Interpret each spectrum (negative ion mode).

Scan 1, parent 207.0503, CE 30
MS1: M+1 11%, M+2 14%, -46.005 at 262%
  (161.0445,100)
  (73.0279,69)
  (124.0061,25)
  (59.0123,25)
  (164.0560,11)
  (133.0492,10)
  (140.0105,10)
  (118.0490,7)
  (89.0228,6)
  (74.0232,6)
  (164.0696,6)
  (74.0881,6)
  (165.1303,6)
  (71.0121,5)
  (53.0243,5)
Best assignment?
Ion formula C7H11O7-; adduct and structure open. Confidence 0.97. RT 1.6 min.
Assigned peaks: m/z 161.0445 C6H9O5- (CH2O2 lost); m/z 133.0492 C5H9O4- (C2H2O3 lost); m/z 89.0228 C3H5O3- (C4H6O4 lost); m/z 73.0279 C3H5O2- (C4H6O5 lost); m/z 71.0121 C3H3O2- (C4H8O5 lost); m/z 59.0123 C2H3O2- (C5H8O5 lost)

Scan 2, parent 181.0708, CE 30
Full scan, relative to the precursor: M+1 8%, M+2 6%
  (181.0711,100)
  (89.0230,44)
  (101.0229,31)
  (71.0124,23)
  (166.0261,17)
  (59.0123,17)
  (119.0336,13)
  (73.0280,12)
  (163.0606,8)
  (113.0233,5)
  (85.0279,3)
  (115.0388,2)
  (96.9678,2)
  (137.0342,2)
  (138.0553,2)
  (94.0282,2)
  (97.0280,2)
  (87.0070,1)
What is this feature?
Level 3: C6H14O6 | [M-H]- | Mannitol or isomer | OCC(O)C(O)C(O)C(O)CO. Belongs to Organic oxygen compounds > Organooxygen compounds. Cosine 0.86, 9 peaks. RT 1.8 min.
Assigned peaks: m/z 181.0711 C6H13O6- precursor; m/z 163.0606 C6H11O5- (H2O lost); m/z 119.0336 C4H7O4- (C2H6O2 lost); m/z 113.0233 C5H5O3- (CH8O3 lost); m/z 101.0229 C4H5O3- (C2H8O3 lost); m/z 89.0230 C3H5O3- (C3H8O3 lost); m/z 85.0279 C4H5O2- (C2H8O4 lost); m/z 73.0280 C3H5O2- (C3H8O4 lost); m/z 71.0124 C3H3O2- (C3H10O4 lost); m/z 59.0123 C2H3O2- (C4H10O4 lost)

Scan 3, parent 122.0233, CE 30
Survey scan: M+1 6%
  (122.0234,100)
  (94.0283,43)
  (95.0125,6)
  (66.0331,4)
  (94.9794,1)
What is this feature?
Ion C6H4NO2-, likely [M-H]- of C6H5NO2; structure open. Confidence 0.89. RT 2.2 min.
Assigned peaks: m/z 122.0234 C6H4NO2- precursor; m/z 95.0125 C5H3O2- (HCN lost); m/z 94.0283 C5H4NO- (CO lost); m/z 66.0331 C4H4N- (C2O2 lost)

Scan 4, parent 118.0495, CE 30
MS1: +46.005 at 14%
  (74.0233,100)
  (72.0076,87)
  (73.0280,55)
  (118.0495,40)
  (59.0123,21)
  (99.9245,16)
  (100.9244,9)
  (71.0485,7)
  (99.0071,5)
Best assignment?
Ion C4H8NO3-, likely [M-H]- of C4H9NO3; structure open. Confidence 0.91. RT 2.2 min.
Candidates for C4H9NO3 [M-H]-, with the chance of each: threonine, CC(O)C(N)C(=O)O 0.45; O-methylserine, COCC(N)C(=O)O 0.15; 1-nitrosobutane-2,3-diol, CC(O)C(O)CN=O 0.03; other 0.37
Assigned peaks: m/z 118.0495 C4H8NO3- precursor; m/z 74.0233 C2H4NO2- (C2H4O lost); m/z 73.0280 C3H5O2- (CH3NO lost); m/z 72.0076 C2H2NO2- (C2H6O lost); m/z 59.0123 C2H3O2- (C2H5NO lost)

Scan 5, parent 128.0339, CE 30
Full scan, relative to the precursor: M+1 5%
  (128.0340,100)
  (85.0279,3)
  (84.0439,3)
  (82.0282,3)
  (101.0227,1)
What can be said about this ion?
Ion formula C5H6NO3-; adduct and structure open. Confidence 0.92. RT 2.1 min.
Assigned peaks: m/z 128.0340 C5H6NO3- precursor; m/z 101.0227 C4H5O3- (HCN lost); m/z 85.0279 C4H5O2- (HNCO lost); m/z 84.0439 C4H6NO- (CO2 lost); m/z 82.0282 C4H4NO- (CH2O2 lost)

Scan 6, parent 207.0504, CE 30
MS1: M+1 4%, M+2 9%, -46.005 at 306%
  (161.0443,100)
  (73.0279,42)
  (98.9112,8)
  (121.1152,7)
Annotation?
Ion formula C7H11O7-; adduct and structure open. Confidence 0.95. RT 2.4 min.
Assigned peaks: m/z 161.0443 C6H9O5- (CH2O2 lost); m/z 73.0279 C3H5O2- (C4H6O5 lost)

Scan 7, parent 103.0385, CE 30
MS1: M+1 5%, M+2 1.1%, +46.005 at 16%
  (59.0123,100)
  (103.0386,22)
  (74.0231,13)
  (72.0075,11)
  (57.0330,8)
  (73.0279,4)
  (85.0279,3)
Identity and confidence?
Ion formula C4H7O3-; adduct and structure open. Confidence 1.00. RT 1.8 min.
Assigned peaks: m/z 103.0386 C4H7O3- precursor; m/z 59.0123 C2H3O2- (C2H4O lost); m/z 57.0330 C3H5O- (CH2O2 lost)

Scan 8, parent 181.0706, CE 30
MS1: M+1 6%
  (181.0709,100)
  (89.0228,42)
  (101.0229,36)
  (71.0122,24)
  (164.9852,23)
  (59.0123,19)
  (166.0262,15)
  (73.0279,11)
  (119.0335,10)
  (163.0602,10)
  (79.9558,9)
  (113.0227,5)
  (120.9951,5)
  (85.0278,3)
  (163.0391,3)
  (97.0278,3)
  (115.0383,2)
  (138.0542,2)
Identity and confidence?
Tentative: Mannitol (C6H14O6, [M-H]-), OC(CO)C(O)C(O)C(O)CO, or a close isomer. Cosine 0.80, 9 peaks. RT 1.3 min.
Assigned peaks: m/z 181.0709 C6H13O6- precursor; m/z 163.0602 C6H11O5- (H2O lost); m/z 119.0335 C4H7O4- (C2H6O2 lost); m/z 113.0227 C5H5O3- (CH8O3 lost); m/z 101.0229 C4H5O3- (C2H8O3 lost); m/z 89.0228 C3H5O3- (C3H8O3 lost); m/z 85.0278 C4H5O2- (C2H8O4 lost); m/z 73.0279 C3H5O2- (C3H8O4 lost); m/z 71.0122 C3H3O2- (C3H10O4 lost); m/z 59.0123 C2H3O2- (C4H10O4 lost)

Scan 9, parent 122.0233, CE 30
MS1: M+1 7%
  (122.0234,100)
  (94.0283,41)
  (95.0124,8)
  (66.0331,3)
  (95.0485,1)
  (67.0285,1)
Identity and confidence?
Ion C6H4NO2-, likely [M-H]- of C6H5NO2; structure open. Confidence 0.88. RT 1.8 min.
Assigned peaks: m/z 122.0234 C6H4NO2- precursor; m/z 95.0124 C5H3O2- (HCN lost); m/z 94.0283 C5H4NO- (CO lost); m/z 66.0331 C4H4N- (C2O2 lost)

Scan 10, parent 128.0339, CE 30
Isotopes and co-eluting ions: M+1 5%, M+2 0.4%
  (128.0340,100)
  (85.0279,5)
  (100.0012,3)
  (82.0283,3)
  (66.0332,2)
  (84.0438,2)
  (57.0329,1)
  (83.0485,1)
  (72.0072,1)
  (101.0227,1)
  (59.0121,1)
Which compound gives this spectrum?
Ion formula C5H6NO3-; adduct and structure open. Confidence 0.92. RT 1.7 min.
Assigned peaks: m/z 128.0340 C5H6NO3- precursor; m/z 101.0227 C4H5O3- (HCN lost); m/z 85.0279 C4H5O2- (HNCO lost); m/z 84.0438 C4H6NO- (CO2 lost); m/z 82.0283 C4H4NO- (CH2O2 lost); m/z 72.0072 C2H2NO2- (C3H4O lost); m/z 66.0332 C4H4N- (CH2O3 lost); m/z 59.0121 C2H3O2- (C3H3NO lost); m/z 57.0329 C3H5O- (C2HNO2 lost)

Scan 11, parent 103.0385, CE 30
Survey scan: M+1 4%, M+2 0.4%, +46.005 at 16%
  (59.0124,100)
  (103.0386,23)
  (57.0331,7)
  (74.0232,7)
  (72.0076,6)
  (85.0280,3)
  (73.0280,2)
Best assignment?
Ion formula C4H7O3-; adduct and structure open. Confidence 1.00. RT 2.2 min.
Assigned peaks: m/z 103.0386 C4H7O3- precursor; m/z 59.0124 C2H3O2- (C2H4O lost); m/z 57.0331 C3H5O- (CH2O2 lost)

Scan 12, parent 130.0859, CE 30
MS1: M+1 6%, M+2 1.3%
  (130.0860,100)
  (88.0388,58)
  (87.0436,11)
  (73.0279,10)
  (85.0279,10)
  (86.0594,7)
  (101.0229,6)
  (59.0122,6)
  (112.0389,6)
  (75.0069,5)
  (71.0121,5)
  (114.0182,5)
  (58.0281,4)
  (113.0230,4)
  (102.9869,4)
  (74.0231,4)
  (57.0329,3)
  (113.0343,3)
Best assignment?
Ion C6H12NO2-, likely [M-H]- of C6H13NO2; structure open. Class: Carboxylic acids and derivatives. Confidence 0.96. RT 1.8 min.
Candidates for C6H13NO2 [M-H]-, with the chance of each: Leucine, CC(C)CC(N)C(=O)O 0.23; 2-(propan-2-ylamino)propanoic acid, CC(C)NC(C)C(=O)O 0.06; Isoleucine, CCC(C)C(N)C(=O)O 0.04; other 0.67
Assigned peaks: m/z 130.0860 C6H12NO2- precursor; m/z 88.0388 C3H6NO2- (C3H6 lost); m/z 87.0436 C4H7O2- (C2H5N lost); m/z 86.0594 C4H8NO- (C2H4O lost); m/z 85.0279 C4H5O2- (C2H7N lost); m/z 74.0231 C2H4NO2- (C4H8 lost); m/z 73.0279 C3H5O2- (C3H7N lost); m/z 71.0121 C3H3O2- (C3H9N lost); m/z 59.0122 C2H3O2- (C4H9N lost); m/z 58.0281 C2H4NO- (C4H8O lost); m/z 57.0329 C3H5O- (C3H7NO lost)

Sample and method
Organism: Mus musculus
Mass spectrometer: Thermo Q Exactive Orbitrap
Material: kidney
Strain: C57BL/6
Method: negative mode
Time: day 21 after surgery
Treatment: unilateral ischemia-reperfusion (UIR)
Run details: surgery: UIR
Dataset: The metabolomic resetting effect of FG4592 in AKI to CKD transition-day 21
